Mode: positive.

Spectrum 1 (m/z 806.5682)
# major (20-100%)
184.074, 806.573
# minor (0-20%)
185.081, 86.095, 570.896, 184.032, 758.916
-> [M+H]+ of PC 38:6, C46H80NO8P (rule-based lipid annotation). Sum composition; the individual chains are not resolved. tR 4.6 min.

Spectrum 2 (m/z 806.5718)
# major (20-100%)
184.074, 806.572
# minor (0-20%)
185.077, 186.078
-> Lipid: PC 38:6 (C46H80NO8P, [M+H]+). tR 4.6 min.

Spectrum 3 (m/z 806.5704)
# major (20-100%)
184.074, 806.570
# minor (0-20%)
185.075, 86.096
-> PC 38:6, C46H80NO8P, [M+H]+; phosphatidylcholine by its class-specific fragments. tR 4.7 min.

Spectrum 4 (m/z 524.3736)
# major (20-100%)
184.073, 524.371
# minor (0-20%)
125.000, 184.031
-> Composition C26H55NO7P+; not identified further. Class: Glycerophospholipids. tR 4.9 min.

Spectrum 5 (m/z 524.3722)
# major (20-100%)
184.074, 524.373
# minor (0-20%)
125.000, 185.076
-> Composition C26H55NO7P+; not identified further. Class: Glycerophospholipids. tR 4.9 min.

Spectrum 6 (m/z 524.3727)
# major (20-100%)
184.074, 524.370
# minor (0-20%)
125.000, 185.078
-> Composition C26H55NO7P+; not identified further. Class: Glycerophospholipids. tR 4.9 min.

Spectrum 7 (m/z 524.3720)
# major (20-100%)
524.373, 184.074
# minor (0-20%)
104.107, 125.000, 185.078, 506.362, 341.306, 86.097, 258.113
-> Level 3: LPC 18:0 | C26H54NO7P | [M+H]+. tR 5.1 min.

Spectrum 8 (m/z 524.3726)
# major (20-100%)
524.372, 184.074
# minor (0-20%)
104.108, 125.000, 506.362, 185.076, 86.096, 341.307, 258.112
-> Lipid: LPC 18:0 (C26H54NO7P, [M+H]+). tR 5.1 min.

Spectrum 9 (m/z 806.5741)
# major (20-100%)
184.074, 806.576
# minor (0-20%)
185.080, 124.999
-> [M+H]+ of PC 38:6, C46H80NO8P (rule-based lipid annotation). tR 5.2 min.

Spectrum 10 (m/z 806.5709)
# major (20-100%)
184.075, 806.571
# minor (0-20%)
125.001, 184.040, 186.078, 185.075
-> PC 38:6, C46H80NO8P, [M+H]+; phosphatidylcholine by its class-specific fragments. Sum composition; the individual chains are not resolved. tR 5.2 min.

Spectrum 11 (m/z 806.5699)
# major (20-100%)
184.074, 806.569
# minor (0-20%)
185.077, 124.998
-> PC 38:6, C46H80NO8P, [M+H]+; phosphatidylcholine by its class-specific fragments. Sum composition; the individual chains are not resolved. tR 5.2 min.

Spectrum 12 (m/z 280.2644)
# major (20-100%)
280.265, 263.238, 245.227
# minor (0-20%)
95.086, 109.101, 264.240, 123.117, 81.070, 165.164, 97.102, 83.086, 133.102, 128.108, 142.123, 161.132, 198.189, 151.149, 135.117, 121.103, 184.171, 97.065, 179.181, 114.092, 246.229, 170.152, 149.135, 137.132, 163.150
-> Composition C18H34NO+; not identified further. tR 5.6 min.

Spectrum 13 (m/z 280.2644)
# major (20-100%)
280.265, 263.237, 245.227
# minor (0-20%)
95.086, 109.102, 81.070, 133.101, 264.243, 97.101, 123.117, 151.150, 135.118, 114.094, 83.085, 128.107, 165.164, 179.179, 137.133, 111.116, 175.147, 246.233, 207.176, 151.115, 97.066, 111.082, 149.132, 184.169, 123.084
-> Composition C18H34NO+; not identified further. tR 5.7 min.

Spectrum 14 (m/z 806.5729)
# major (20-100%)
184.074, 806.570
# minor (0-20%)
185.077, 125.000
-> Ion C46H81NO8P+, likely [M+H]+ of C46H80NO8P; structure open. Class: Glycerophospholipids. tR 6.3 min.

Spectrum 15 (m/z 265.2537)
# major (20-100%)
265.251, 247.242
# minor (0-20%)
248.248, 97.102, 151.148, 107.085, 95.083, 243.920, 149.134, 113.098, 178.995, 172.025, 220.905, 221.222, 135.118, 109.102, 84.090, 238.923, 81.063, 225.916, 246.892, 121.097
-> Composition C18H33O+; not identified further. tR 6.5 min.

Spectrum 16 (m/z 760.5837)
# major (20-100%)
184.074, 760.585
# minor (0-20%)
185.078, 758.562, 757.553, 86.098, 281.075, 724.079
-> PC 34:1, C42H82NO8P, [M+H]+; phosphatidylcholine by its class-specific fragments. tR 6.7 min.

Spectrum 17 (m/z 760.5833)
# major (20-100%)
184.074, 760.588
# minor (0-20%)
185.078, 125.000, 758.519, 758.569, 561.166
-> phosphatidylcholine; PC 34:1; C42H82NO8P; [M+H]+. Only the total of carbons and double bonds is known. tR 6.8 min.

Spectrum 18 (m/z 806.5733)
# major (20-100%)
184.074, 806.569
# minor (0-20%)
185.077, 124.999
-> Ion C46H81NO8P+, likely [M+H]+ of C46H80NO8P; structure open. Class: Glycerophospholipids. tR 6.8 min.

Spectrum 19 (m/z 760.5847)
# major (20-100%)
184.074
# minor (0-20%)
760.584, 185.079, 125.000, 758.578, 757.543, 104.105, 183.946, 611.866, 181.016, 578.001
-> PC 34:1, C42H82NO8P, [M+H]+; phosphatidylcholine by its class-specific fragments. Sum composition; the individual chains are not resolved. tR 6.8 min.

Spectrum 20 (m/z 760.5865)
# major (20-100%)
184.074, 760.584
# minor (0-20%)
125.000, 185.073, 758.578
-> Level 3: PC 34:1 | C42H82NO8P | [M+H]+. tR 6.9 min.

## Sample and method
Species: Mus musculus
MS platform: Bruker impact HD (Q-TOF)
Preparation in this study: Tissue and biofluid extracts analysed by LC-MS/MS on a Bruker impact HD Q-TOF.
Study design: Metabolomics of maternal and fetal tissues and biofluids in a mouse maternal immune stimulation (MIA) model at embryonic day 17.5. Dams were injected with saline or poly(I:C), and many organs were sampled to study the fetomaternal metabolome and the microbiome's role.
Time: embryonic day 17.5
Material: serum
Treatment: poly(I:C) (maternal immune stimulation)
Dataset: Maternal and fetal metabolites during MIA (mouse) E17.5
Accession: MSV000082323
